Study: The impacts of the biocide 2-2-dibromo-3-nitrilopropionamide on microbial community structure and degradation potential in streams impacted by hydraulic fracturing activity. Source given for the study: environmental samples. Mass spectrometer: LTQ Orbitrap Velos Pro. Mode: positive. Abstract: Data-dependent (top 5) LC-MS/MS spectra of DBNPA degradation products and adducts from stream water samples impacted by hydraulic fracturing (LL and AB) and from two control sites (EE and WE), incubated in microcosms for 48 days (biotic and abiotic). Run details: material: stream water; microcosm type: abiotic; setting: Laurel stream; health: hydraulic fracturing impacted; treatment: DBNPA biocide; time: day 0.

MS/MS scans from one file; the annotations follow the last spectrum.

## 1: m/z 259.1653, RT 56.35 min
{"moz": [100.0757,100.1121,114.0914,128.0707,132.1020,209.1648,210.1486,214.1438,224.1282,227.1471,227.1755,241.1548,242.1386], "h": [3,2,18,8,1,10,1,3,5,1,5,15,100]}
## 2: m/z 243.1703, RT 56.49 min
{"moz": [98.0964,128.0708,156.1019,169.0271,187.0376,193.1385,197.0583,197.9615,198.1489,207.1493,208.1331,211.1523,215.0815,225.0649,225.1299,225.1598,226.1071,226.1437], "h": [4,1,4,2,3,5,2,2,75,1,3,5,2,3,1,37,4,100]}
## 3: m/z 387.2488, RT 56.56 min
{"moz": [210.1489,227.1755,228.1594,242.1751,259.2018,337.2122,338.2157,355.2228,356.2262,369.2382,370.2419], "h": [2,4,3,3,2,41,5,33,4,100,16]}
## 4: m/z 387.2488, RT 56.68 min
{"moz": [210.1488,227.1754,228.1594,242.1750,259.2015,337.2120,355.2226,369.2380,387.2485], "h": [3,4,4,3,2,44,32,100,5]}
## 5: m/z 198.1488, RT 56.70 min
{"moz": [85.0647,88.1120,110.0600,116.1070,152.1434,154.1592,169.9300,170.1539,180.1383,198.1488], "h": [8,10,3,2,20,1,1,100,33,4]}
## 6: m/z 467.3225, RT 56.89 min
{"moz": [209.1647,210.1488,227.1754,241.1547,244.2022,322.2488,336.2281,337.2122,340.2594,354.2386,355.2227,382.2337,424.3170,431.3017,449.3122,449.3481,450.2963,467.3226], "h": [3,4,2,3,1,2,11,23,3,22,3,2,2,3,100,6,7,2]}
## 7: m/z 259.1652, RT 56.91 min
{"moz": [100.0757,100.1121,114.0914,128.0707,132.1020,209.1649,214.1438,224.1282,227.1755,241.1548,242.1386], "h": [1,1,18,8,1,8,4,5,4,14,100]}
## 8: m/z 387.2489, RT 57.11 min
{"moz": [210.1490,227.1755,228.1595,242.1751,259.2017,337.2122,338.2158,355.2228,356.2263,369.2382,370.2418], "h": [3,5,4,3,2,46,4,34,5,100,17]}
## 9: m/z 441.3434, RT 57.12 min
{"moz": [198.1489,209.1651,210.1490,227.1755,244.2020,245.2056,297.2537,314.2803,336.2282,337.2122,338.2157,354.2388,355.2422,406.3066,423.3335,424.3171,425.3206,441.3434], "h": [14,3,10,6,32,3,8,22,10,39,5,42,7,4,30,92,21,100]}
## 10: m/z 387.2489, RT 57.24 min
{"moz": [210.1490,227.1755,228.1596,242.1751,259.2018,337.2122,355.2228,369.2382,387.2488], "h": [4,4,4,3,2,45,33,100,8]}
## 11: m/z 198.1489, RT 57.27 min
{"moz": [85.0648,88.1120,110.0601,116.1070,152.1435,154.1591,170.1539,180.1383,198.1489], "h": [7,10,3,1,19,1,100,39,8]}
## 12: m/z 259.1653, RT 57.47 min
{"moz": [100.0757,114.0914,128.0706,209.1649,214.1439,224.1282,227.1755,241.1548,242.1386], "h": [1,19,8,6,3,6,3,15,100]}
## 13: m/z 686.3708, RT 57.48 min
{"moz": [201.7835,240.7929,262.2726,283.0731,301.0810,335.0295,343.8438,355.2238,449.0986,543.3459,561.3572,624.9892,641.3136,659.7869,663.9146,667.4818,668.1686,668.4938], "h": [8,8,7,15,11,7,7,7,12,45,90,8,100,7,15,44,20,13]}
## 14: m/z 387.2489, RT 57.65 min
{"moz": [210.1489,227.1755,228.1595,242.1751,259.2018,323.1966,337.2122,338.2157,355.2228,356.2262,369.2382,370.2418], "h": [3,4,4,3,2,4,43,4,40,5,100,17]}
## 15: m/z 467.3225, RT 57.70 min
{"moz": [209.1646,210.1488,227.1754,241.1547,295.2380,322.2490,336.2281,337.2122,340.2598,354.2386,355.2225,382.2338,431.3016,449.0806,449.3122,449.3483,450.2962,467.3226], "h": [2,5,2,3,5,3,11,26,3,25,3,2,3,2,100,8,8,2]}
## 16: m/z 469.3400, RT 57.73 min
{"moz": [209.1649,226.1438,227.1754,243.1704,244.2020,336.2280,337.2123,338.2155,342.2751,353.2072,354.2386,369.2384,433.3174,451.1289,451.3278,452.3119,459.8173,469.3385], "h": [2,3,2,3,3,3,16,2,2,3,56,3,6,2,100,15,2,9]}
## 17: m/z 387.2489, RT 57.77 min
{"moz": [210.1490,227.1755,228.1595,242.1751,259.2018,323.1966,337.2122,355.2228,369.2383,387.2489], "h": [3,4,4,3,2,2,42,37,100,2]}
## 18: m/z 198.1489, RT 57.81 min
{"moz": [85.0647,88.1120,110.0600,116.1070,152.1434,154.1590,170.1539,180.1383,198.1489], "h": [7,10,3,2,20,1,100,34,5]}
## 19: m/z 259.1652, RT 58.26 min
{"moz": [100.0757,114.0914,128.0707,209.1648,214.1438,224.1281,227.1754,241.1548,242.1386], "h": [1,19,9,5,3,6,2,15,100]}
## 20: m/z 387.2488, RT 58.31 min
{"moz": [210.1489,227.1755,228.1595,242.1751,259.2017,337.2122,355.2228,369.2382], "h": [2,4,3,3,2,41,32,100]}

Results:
1 (259.1653): C12H23N2O4+; most likely C12H22N2O4 as [M+H]+. No structure assigned.
Annotated peaks: 114.0914 C6H12NO+; 128.0707 C6H10NO2+; 224.1282 C12H18NO3+ loss of H2O + NH3; 241.1548 C12H21N2O3+ loss of H2O; 242.1386 C12H20NO4+ loss of NH3
Possible structures for C12H22N2O4 [M+H]+ (probability): NC(=O)CCCCC(=O)NCCCCCC(=O)O (in silico) 0.12; other 0.88
2 (243.1703): C12H23N2O3+; most likely C12H22N2O3 as [M+H]+. No structure assigned.
Annotated peaks: 98.0964 C6H12N+; 198.1489 C11H20NO2+ loss of CH3NO; 225.1598 C12H21N2O2+ loss of H2O; 226.1437 C12H20NO3+ loss of NH3
Possible structures for C12H22N2O3 [M+H]+ (probability): NCCCCCCNC(=O)CC=CCC(=O)O (in silico) 0.14; other 0.86
3 (387.2488): C19H35N2O6+; most likely C19H34N2O6 as [M+H]+. No structure assigned.
Annotated peaks: 227.1755 C12H23N2O2+; 337.2122 C18H29N2O4+ loss of CH6O2; 355.2228 C18H31N2O5+ loss of CH4O; 369.2382 C19H33N2O5+ loss of H2O
Possible structures for C19H34N2O6 [M+H]+ (probability): COC(=O)CCCCC(=O)NCCCCCCNC(=O)CCCCC(=O)O (in silico) 0.14; other 0.86
4 (387.2488): C19H35N2O6+; most likely C19H34N2O6 as [M+H]+. No structure assigned.
Annotated peaks: 337.2120 C18H29N2O4+ loss of CH6O2; 355.2226 C18H31N2O5+ loss of CH4O; 369.2380 C19H33N2O5+ loss of H2O; 387.2485 C19H35N2O6+ (precursor)
Possible structures for C19H34N2O6 [M+H]+ (probability): COC(=O)CCCCC(=O)NCCCCCCNC(=O)CCCCC(=O)O (in silico) 0.14; other 0.86
5 (198.1488): Composition C11H20NO2+; not identified further.
Annotated peaks: 85.0647 C5H9O+; 88.1120 C5H14N+; 152.1434 C10H18N+ loss of CH2O2; 170.1539 C10H20NO+ loss of CO; 180.1383 C11H18NO+ loss of H2O; 198.1488 C11H20NO2+ (precursor)
6 (467.3225): Composition C24H43N4O5+; not identified further.
Annotated peaks: 210.1488 C12H20NO2+; 336.2281 C18H30N3O3+; 337.2122 C18H29N2O4+; 354.2386 C18H32N3O4+; 449.3122 C24H41N4O4+ loss of H2O; 450.2963 C24H40N3O5+ loss of NH3; 467.3226 C24H43N4O5+ (precursor)
7 (259.1652): C12H23N2O4+; most likely C12H22N2O4 as [M+H]+. No structure assigned.
Annotated peaks: 114.0914 C6H12NO+; 128.0707 C6H10NO2+; 224.1282 C12H18NO3+ loss of H2O + NH3; 241.1548 C12H21N2O3+ loss of H2O; 242.1386 C12H20NO4+ loss of NH3
Possible structures for C12H22N2O4 [M+H]+ (probability): NC(=O)CCCCC(=O)NCCCCCC(=O)O (in silico) 0.12; other 0.88
8 (387.2489): C19H35N2O6+; most likely C19H34N2O6 as [M+H]+. No structure assigned.
Annotated peaks: 227.1755 C12H23N2O2+; 228.1595 C12H22NO3+; 337.2122 C18H29N2O4+ loss of CH6O2; 355.2228 C18H31N2O5+ loss of CH4O; 369.2382 C19H33N2O5+ loss of H2O
Possible structures for C19H34N2O6 [M+H]+ (probability): COC(=O)CCCCC(=O)NCCCCCCNC(=O)CCCCC(=O)O (in silico) 0.14; other 0.86
9 (441.3434): C23H45N4O4+; most likely C23H44N4O4 as [M+H]+. No structure assigned.
Annotated peaks: 198.1489 C11H20NO2+; 210.1490 C12H20NO2+; 227.1755 C12H23N2O2+; 244.2020 C12H26N3O2+; 297.2537 C17H33N2O2+; 314.2803 C17H36N3O2+; 336.2282 C20H32O4+•; 354.2388 C18H32N3O4+ loss of C5H13N; 406.3066 C23H40N3O3+ loss of H2O + NH3; 423.3335 C23H43N4O3+ loss of H2O; 424.3171 C23H42N3O4+ loss of NH3; 441.3434 C23H45N4O4+ (precursor)
10 (387.2489): C19H35N2O6+; most likely C19H34N2O6 as [M+H]+. No structure assigned.
Annotated peaks: 227.1755 C12H23N2O2+; 228.1596 C12H22NO3+; 337.2122 C18H29N2O4+ loss of CH6O2; 355.2228 C18H31N2O5+ loss of CH4O; 369.2382 C19H33N2O5+ loss of H2O; 387.2488 C19H35N2O6+ (precursor)
Possible structures for C19H34N2O6 [M+H]+ (probability): COC(=O)CCCCC(=O)NCCCCCCNC(=O)CCCCC(=O)O (in silico) 0.14; other 0.86
11 (198.1489): Composition C11H20NO2+; not identified further.
Annotated peaks: 85.0648 C5H9O+; 88.1120 C5H14N+; 152.1435 C10H18N+ loss of CH2O2; 170.1539 C10H20NO+ loss of CO; 180.1383 C11H18NO+ loss of H2O; 198.1489 C11H20NO2+ (precursor)
12 (259.1653): C12H23N2O4+; most likely C12H22N2O4 as [M+H]+. No structure assigned.
Annotated peaks: 114.0914 C6H12NO+; 128.0706 C6H10NO2+; 224.1282 C12H18NO3+ loss of H2O + NH3; 241.1548 C12H21N2O3+ loss of H2O; 242.1386 C12H20NO4+ loss of NH3
Possible structures for C12H22N2O4 [M+H]+ (probability): NC(=O)CCCCC(=O)NCCCCCC(=O)O (in silico) 0.12; other 0.88
13 (686.3708): No annotation.
14 (387.2489): C19H35N2O6+; most likely C19H34N2O6 as [M+H]+. No structure assigned.
Annotated peaks: 227.1755 C12H23N2O2+; 228.1595 C12H22NO3+; 337.2122 C18H29N2O4+ loss of CH6O2; 355.2228 C18H31N2O5+ loss of CH4O; 369.2382 C19H33N2O5+ loss of H2O
Possible structures for C19H34N2O6 [M+H]+ (probability): COC(=O)CCCCC(=O)NCCCCCCNC(=O)CCCCC(=O)O (in silico) 0.14; other 0.86
15 (467.3225): Composition C24H43N4O5+; not identified further.
Annotated peaks: 210.1488 C12H20NO2+; 295.2380 C17H31N2O2+; 336.2281 C18H30N3O3+; 337.2122 C18H29N2O4+; 354.2386 C18H32N3O4+; 449.3122 C24H41N4O4+ loss of H2O; 450.2962 C24H40N3O5+ loss of NH3; 467.3226 C24H43N4O5+ (precursor)
16 (469.3400): C24H45N4O5+; most likely C24H44N4O5 as [M+H]+. No structure assigned.
Annotated peaks: 337.2123 C18H29N2O4+; 354.2386 C18H32N3O4+; 433.3174 C24H41N4O3+ loss of 2 H2O; 451.3278 C24H43N4O4+ loss of H2O; 452.3119 C24H42N3O5+ loss of NH3; 469.3385 C24H45N4O5+ (precursor)
17 (387.2489): C19H35N2O6+; most likely C19H34N2O6 as [M+H]+. No structure assigned.
Annotated peaks: 337.2122 C18H29N2O4+ loss of CH6O2; 355.2228 C18H31N2O5+ loss of CH4O; 369.2383 C19H33N2O5+ loss of H2O; 387.2489 C19H35N2O6+ (precursor)
Possible structures for C19H34N2O6 [M+H]+ (probability): COC(=O)CCCCC(=O)NCCCCCCNC(=O)CCCCC(=O)O (in silico) 0.14; other 0.86
18 (198.1489): Composition C11H20NO2+; not identified further.
Annotated peaks: 85.0647 C5H9O+; 88.1120 C5H14N+; 152.1434 C10H18N+ loss of CH2O2; 170.1539 C10H20NO+ loss of CO; 180.1383 C11H18NO+ loss of H2O; 198.1489 C11H20NO2+ (precursor)
19 (259.1652): C12H23N2O4+; most likely C12H22N2O4 as [M+H]+. No structure assigned.
Annotated peaks: 114.0914 C6H12NO+; 128.0707 C6H10NO2+; 224.1281 C12H18NO3+ loss of H2O + NH3; 241.1548 C12H21N2O3+ loss of H2O; 242.1386 C12H20NO4+ loss of NH3
Possible structures for C12H22N2O4 [M+H]+ (probability): NC(=O)CCCCC(=O)NCCCCCC(=O)O (in silico) 0.12; other 0.88
20 (387.2488): C19H35N2O6+; most likely C19H34N2O6 as [M+H]+. No structure assigned.
Annotated peaks: 337.2122 C18H29N2O4+ loss of CH6O2; 355.2228 C18H31N2O5+ loss of CH4O; 369.2382 C19H33N2O5+ loss of H2O
Possible structures for C19H34N2O6 [M+H]+ (probability): COC(=O)CCCCC(=O)NCCCCCCNC(=O)CCCCC(=O)O (in silico) 0.14; other 0.86
